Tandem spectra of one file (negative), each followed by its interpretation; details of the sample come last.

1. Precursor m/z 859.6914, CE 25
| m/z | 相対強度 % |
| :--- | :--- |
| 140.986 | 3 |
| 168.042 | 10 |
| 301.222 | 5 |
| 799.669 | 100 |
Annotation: sphingomyelin; SM 42:1;O2; C47H95N2O6P; [M+HCOO]-. It comes off at 14.6 min.
Peak assignments: m/z 799.669 C46H92N2O6P- loss of C2H4O2; m/z 168.042 C4H11NO4P-

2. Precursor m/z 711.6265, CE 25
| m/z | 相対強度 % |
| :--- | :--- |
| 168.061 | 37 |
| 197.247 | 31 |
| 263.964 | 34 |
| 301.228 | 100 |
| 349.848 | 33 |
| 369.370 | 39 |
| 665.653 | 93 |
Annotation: Unassigned. It comes off at 14.6 min.

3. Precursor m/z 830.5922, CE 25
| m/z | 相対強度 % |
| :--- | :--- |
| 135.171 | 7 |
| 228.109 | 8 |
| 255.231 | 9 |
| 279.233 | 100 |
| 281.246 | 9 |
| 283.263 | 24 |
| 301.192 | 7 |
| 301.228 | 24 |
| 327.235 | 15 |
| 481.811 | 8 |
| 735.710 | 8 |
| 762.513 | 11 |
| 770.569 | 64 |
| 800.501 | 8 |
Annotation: [M+HCOO]- of PC 18:0_18:2, C44H84NO8P (rule-based lipid annotation). Chain lengths come from the fragments; sn-positions and double-bond positions are open. It comes off at 14.6 min.
Peak assignments: m/z 770.569 C43H81NO8P- loss of C2H4O2; m/z 283.263 C18H35O2-; m/z 279.233 C18H31O2-; m/z 228.109 C7H18NO7-

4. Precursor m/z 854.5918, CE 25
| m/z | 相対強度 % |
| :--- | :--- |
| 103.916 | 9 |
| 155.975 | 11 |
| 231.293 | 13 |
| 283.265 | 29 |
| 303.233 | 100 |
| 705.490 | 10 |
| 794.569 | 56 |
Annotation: Lipid: PC 18:0_20:4 (C46H84NO8P, [M+HCOO]-). Chain lengths come from the fragments; sn-positions and double-bond positions are open. It comes off at 14.6 min.
Peak assignments: m/z 794.569 C45H81NO8P- loss of C2H4O2; m/z 705.490 C44H68NO4P-•; m/z 303.233 C20H31O2-; m/z 283.265 C18H35O2-

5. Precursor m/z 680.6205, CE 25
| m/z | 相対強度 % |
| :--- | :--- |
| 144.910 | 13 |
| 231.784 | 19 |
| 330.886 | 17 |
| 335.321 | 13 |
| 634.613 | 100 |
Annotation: Composition C42H82NO5-; not identified further. Likely class: Sphingolipids. It comes off at 14.6 min.
Peak assignments: m/z 634.613 C41H80NO3- loss of CH2O2

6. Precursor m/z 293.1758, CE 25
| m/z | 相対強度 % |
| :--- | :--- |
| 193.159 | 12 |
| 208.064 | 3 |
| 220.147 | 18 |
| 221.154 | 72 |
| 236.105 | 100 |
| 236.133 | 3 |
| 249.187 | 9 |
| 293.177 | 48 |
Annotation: C17H25O4-; most likely C17H26O4 as [M-H]-. No structure assigned. It comes off at 14.6 min.
Chance of each structure for C17H26O4 [M-H]-: CC(C)(C)C1=CC(O)(CCC(=O)O)C=C(C(C)(C)C)C1=O: 0.36; CCOC(=O)C1=CC(O)(C(C)(C)C)C(=O)C(C(C)(C)C)=C1: 0.04; (3,5-ditert-butyl-4-hydroxyphenyl) 3-hydroxypropanoate, CC(C)(C)c1cc(OC(=O)CCO)cc(C(C)(C)C)c1O: 0.04; none of these: 0.56
Peak assignments: m/z 293.177 precursor; m/z 249.187 C16H25O2- loss of CO2; m/z 236.105 C13H16O4-•; m/z 221.154 C14H21O2- loss of C3H4O2; m/z 220.147 C14H20O2-•; m/z 193.159 C13H21O-

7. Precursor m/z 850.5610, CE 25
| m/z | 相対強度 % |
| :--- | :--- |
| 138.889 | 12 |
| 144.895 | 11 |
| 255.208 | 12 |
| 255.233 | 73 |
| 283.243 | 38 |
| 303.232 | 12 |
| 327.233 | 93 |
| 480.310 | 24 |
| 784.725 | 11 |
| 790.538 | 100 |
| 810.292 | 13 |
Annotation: Fragments are those of a phosphatidylcholine. Mass fits PC 16:0_22:6, C46H80NO8P, as [M+HCOO]-. It comes off at 14.7 min.
Peak assignments: m/z 790.538 C45H77NO8P- loss of C2H4O2; m/z 327.233 C22H31O2-; m/z 303.232 C20H31O2-; m/z 283.243 C21H31-; m/z 255.233 C16H31O2-

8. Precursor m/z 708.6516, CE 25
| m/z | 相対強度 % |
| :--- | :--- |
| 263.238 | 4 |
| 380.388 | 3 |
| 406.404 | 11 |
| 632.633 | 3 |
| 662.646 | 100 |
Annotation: Composition C44H86NO5-; not identified further. Likely class: Sphingolipids. It comes off at 14.7 min.
Peak assignments: m/z 662.646 C43H84NO3- loss of CH2O2; m/z 406.404 C27H52NO-; m/z 263.238 C18H31O-

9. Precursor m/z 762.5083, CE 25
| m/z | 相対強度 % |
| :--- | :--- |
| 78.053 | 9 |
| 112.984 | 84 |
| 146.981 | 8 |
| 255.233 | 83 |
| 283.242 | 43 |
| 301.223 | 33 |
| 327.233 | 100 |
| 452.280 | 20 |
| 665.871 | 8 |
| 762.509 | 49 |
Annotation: Lipid PE 38:6 (C43H74NO8P, [M-H]-); chains and positions are not fixed. It comes off at 14.7 min.
Peak assignments: m/z 762.509 precursor; m/z 452.280 C28H38NO4-; m/z 327.233 C22H31O2-; m/z 255.233 C16H31O2-

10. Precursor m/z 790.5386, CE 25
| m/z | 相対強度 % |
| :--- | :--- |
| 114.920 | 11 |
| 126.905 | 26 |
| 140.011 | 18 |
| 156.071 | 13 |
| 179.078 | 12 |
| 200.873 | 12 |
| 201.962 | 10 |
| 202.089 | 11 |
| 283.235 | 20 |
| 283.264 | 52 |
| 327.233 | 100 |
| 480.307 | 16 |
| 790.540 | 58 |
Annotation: [M-H]- of PE 18:0_22:6, C45H78NO8P (rule-based lipid annotation). Chain lengths come from the fragments; sn-positions and double-bond positions are open. May be an in-source fragment of scan 7. It comes off at 14.7 min.
Peak assignments: m/z 790.540 precursor; m/z 327.233 C22H31O2-; m/z 283.264 C18H35O2-; m/z 140.011 C6H4O4-•

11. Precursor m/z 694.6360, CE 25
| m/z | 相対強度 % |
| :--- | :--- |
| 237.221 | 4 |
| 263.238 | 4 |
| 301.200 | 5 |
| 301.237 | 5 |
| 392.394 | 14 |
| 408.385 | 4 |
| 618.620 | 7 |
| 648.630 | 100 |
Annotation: Composition C43H84NO5-; not identified further. Likely class: Sphingolipids. It comes off at 14.7 min.
Peak assignments: m/z 648.630 C42H82NO3- loss of CH2O2; m/z 618.620 C41H80NO2- loss of C2H4O3

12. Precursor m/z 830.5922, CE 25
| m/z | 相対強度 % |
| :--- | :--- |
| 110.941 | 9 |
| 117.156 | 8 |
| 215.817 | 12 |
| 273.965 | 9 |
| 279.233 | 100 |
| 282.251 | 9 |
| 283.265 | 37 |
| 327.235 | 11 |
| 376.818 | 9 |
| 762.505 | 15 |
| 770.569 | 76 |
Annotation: Level 3: PC 18:0_18:2 | C44H84NO8P | [M+HCOO]-. Chain lengths come from the fragments; sn-positions and double-bond positions are open. It comes off at 14.8 min.
Peak assignments: m/z 770.569 C43H81NO8P- loss of C2H4O2; m/z 283.265 C18H35O2-; m/z 279.233 C18H31O2-

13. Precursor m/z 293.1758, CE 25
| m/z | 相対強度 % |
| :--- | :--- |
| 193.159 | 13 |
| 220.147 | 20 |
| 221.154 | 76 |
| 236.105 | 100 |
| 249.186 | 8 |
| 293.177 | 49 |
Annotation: Composition C17H25O4-; not identified further. It comes off at 14.8 min.
Peak assignments: m/z 293.177 precursor; m/z 249.186 C16H25O2- loss of CO2; m/z 236.105 C13H16O4-•; m/z 221.154 C14H21O2- loss of C3H4O2; m/z 220.147 C14H20O2-•; m/z 193.159 C13H21O-

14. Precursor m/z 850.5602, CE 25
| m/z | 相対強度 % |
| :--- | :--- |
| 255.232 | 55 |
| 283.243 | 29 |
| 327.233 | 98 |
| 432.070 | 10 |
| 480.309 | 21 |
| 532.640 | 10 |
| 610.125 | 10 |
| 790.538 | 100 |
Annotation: Level 3: PC 16:0_22:6 | C46H80NO8P | [M+HCOO]-. Double-bond positions are not determined. It comes off at 14.8 min.
Peak assignments: m/z 790.538 C45H77NO8P- loss of C2H4O2; m/z 480.309 C23H47NO7P-; m/z 327.233 C22H31O2-; m/z 283.243 C21H31-; m/z 255.232 C16H31O2-

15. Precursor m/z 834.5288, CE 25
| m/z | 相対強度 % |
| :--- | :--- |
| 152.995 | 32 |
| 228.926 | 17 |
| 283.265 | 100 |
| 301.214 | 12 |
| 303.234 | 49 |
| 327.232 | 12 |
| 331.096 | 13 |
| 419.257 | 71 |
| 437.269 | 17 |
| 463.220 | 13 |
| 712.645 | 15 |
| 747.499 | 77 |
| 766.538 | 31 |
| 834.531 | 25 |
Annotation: PS 18:0_22:6, C46H78NO10P, [M-H]-; phosphatidylserine by its class-specific fragments. It comes off at 14.8 min.
Peak assignments: m/z 834.531 precursor; m/z 437.269 C28H37O4-; m/z 419.257 C21H40O6P-; m/z 331.096 C14H20O7P-; m/z 327.232 C22H31O2-; m/z 303.234 C20H31O2-; m/z 228.926 C2NO10P-•; m/z 152.995 C3H6O5P-

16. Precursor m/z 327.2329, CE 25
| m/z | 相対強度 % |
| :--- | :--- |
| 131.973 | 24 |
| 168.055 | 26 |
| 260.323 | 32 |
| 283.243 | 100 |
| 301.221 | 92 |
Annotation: No confident match or formula. It comes off at 14.8 min.

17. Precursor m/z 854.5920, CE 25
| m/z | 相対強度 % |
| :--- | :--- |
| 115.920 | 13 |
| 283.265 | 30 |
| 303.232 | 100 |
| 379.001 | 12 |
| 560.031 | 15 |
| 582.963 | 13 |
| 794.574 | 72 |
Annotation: Level 3: PC 18:0_20:4 | C46H84NO8P | [M+HCOO]-. Chain lengths come from the fragments; sn-positions and double-bond positions are open. It comes off at 14.8 min.
Peak assignments: m/z 303.232 C20H31O2-; m/z 283.265 C18H35O2-

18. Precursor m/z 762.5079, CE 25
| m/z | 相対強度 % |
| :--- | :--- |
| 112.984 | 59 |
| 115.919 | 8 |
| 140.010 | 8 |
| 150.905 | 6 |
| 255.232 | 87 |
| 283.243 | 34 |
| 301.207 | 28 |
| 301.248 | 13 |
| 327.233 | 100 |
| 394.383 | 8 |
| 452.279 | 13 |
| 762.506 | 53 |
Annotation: Fragments are those of a phosphatidylethanolamine. Mass fits PE 16:0_22:6, C43H74NO8P, as [M-H]-. It comes off at 14.8 min.
Peak assignments: m/z 762.506 precursor; m/z 327.233 C22H31O2-; m/z 283.243 C21H31-; m/z 255.232 C16H31O2-

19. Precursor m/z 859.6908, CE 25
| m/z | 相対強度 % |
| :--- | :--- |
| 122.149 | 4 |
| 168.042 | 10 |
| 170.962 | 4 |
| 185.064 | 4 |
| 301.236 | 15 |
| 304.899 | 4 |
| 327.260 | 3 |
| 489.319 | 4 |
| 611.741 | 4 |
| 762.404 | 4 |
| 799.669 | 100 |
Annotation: SM 42:1;O2, C47H95N2O6P, [M+HCOO]-; sphingomyelin by its class-specific fragments. Sum composition; the individual chains are not resolved. It comes off at 14.8 min.
Peak assignments: m/z 799.669 C46H92N2O6P- loss of C2H4O2; m/z 168.042 C4H11NO4P-

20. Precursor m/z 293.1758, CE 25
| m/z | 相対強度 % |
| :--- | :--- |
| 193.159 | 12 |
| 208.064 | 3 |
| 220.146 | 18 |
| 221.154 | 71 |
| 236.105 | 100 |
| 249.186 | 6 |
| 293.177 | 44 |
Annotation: Composition C17H25O4-; not identified further. It comes off at 14.9 min.
Peak assignments: m/z 293.177 precursor; m/z 249.186 C16H25O2- loss of CO2; m/z 236.105 C13H16O4-•; m/z 221.154 C14H21O2- loss of C3H4O2; m/z 220.146 C14H20O2-•; m/z 193.159 C13H21O-

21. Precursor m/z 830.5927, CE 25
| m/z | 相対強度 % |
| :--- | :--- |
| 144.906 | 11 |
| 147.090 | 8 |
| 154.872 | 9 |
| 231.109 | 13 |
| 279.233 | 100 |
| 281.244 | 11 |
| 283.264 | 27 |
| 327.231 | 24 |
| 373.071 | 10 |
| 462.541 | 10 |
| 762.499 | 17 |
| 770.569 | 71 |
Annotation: PC 18:0_18:2, C44H84NO8P, [M+HCOO]-; phosphatidylcholine by its class-specific fragments. It comes off at 14.9 min.
Peak assignments: m/z 770.569 C43H81NO8P- loss of C2H4O2; m/z 327.231 C15H36O5P-; m/z 283.264 C18H35O2-; m/z 279.233 C18H31O2-

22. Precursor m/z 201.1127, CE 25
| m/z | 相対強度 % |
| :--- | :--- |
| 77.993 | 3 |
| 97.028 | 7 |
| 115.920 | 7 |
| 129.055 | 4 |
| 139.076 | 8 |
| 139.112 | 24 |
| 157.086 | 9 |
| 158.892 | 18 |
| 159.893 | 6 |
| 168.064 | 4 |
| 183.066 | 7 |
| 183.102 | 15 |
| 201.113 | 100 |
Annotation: Composition C10H17O4-; not identified further. Likely class: Fatty Acyls. It comes off at 14.9 min.
Peak assignments: m/z 201.113 precursor; m/z 183.102 C10H15O3- loss of H2O; m/z 157.086 C8H13O3- loss of C2H4O; m/z 139.112 C9H15O- loss of CH2O3; m/z 139.076 C8H11O2- loss of C2H6O2; m/z 129.055 C6H9O3- loss of C4H8O

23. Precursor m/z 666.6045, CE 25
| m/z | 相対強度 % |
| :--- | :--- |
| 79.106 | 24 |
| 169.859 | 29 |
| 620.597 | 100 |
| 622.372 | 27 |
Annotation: Composition C41H80NO5-; not identified further. Likely class: Sphingolipids. It comes off at 14.9 min.
Peak assignments: m/z 620.597 C40H78NO3- loss of CH2O2

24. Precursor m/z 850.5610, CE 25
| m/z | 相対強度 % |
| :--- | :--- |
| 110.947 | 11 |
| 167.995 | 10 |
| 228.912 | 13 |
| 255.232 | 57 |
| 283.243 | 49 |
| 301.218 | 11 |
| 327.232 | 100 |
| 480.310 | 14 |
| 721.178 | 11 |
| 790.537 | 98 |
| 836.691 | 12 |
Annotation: Fragments are those of a phosphatidylcholine. Mass fits PC 16:0_22:6, C46H80NO8P, as [M+HCOO]-. It comes off at 14.9 min.
Peak assignments: m/z 790.537 C45H77NO8P- loss of C2H4O2; m/z 480.310 C23H47NO7P-; m/z 327.232 C22H31O2-; m/z 283.243 C21H31-; m/z 255.232 C16H31O2-

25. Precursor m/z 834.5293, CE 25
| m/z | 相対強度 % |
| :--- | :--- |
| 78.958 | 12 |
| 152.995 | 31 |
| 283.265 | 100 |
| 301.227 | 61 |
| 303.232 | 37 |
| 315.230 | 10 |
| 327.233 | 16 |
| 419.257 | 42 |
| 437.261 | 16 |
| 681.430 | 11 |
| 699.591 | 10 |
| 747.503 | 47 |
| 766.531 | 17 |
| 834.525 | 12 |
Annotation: Composition C46H77NO10P-; not identified further. Likely class: Glycerophospholipids. It comes off at 14.9 min.
Peak assignments: m/z 834.525 precursor; m/z 419.257 C21H40O6P-; m/z 327.233 C22H31O2-; m/z 283.265 C18H35O2-; m/z 152.995 C3H6O5P-

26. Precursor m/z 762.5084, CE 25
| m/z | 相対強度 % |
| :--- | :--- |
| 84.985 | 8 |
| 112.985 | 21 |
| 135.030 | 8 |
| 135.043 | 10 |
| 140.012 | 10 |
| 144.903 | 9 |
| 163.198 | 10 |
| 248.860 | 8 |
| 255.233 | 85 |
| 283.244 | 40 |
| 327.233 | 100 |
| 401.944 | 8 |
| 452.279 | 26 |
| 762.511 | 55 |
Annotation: PE 16:0_22:6, C43H74NO8P, [M-H]-; phosphatidylethanolamine by its class-specific fragments. Chain lengths come from the fragments; sn-positions and double-bond positions are open. It comes off at 15.0 min.
Peak assignments: m/z 762.511 precursor; m/z 327.233 C22H31O2-; m/z 283.244 C21H31-; m/z 255.233 C16H31O2-; m/z 140.012 C2H7NO4P-; m/z 135.030 C4H7O5-

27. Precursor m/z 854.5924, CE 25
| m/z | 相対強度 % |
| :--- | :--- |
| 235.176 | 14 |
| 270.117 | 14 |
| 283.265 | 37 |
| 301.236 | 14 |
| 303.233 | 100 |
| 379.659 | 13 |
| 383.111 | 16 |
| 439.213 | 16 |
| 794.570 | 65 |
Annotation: phosphatidylcholine; PC 18:0_20:4; C46H84NO8P; [M+HCOO]-. Chain lengths come from the fragments; sn-positions and double-bond positions are open. It comes off at 15.0 min.
Peak assignments: m/z 794.570 C45H81NO8P- loss of C2H4O2; m/z 439.213 C26H31O6-; m/z 383.111 C14H24O10P-; m/z 303.233 C20H31O2-

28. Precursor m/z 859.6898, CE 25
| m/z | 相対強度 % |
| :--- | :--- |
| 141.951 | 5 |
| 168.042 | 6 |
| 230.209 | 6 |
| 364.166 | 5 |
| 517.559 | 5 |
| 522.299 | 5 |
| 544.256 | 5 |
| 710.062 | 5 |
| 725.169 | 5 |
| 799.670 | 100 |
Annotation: [M+HCOO]- of SM 42:1;O2, C47H95N2O6P (rule-based lipid annotation). It comes off at 15.0 min.
Peak assignments: m/z 799.670 C46H92N2O6P- loss of C2H4O2

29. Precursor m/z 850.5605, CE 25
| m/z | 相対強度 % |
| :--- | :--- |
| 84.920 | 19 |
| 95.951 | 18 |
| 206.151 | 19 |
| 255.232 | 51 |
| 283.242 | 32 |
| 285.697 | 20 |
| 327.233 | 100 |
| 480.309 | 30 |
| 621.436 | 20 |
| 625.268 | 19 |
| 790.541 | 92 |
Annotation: Level 3: PC 16:0_22:6 | C46H80NO8P | [M+HCOO]-. It comes off at 15.1 min.
Peak assignments: m/z 790.541 C45H77NO8P- loss of C2H4O2; m/z 480.309 C23H47NO7P-; m/z 327.233 C22H31O2-; m/z 283.242 C21H31-; m/z 255.232 C16H31O2-

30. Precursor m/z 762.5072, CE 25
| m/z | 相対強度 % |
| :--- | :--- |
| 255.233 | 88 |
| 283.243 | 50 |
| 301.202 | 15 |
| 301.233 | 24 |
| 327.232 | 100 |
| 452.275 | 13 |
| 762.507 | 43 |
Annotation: C43H73NO8P-; most likely C43H74NO8P as [M-H]-. No structure assigned. Likely class: Glycerophospholipids. It comes off at 15.1 min.
Peak assignments: m/z 762.507 precursor; m/z 327.232 C22H31O2-; m/z 301.202 C16H29O5-; m/z 283.243 C21H31-; m/z 255.233 C16H31O2-

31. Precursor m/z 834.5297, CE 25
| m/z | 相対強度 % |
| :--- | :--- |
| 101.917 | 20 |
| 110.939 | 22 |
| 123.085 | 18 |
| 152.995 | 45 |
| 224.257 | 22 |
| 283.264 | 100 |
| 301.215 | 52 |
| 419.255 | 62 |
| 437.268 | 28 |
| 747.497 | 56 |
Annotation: C46H77NO10P-; most likely C46H78NO10P as [M-H]-. No structure assigned. Likely class: Glycerophospholipids. It comes off at 15.1 min.
Peak assignments: m/z 747.497 C43H72O8P- loss of C3H5NO2; m/z 283.264 C18H35O2-; m/z 152.995 C3H6O5P-

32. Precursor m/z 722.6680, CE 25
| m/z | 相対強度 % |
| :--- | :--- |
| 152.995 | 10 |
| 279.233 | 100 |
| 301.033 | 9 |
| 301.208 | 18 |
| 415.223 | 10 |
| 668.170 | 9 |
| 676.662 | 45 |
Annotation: Composition C45H88NO5-; not identified further. Likely class: Sphingolipids. It comes off at 15.1 min.
Peak assignments: m/z 676.662 C44H86NO3- loss of CH2O2; m/z 279.233 C18H31O2-

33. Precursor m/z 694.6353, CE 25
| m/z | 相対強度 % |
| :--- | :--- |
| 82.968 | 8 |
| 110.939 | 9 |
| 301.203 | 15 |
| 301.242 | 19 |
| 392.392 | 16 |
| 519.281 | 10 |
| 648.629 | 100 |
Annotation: Composition C43H84NO5-; not identified further. Likely class: Sphingolipids. It comes off at 15.1 min.
Peak assignments: m/z 648.629 C42H82NO3- loss of CH2O2

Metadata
Species: Mus musculus
MS platform: Thermo Q Exactive Plus Orbitrap
Study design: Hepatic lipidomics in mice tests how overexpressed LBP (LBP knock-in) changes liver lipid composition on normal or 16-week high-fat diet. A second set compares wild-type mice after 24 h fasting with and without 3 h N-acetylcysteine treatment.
Genotype: wild type
Treatment: 24 h fasting, no NAC
Method: negative mode, reversed phase C18
Material: liver
Sample: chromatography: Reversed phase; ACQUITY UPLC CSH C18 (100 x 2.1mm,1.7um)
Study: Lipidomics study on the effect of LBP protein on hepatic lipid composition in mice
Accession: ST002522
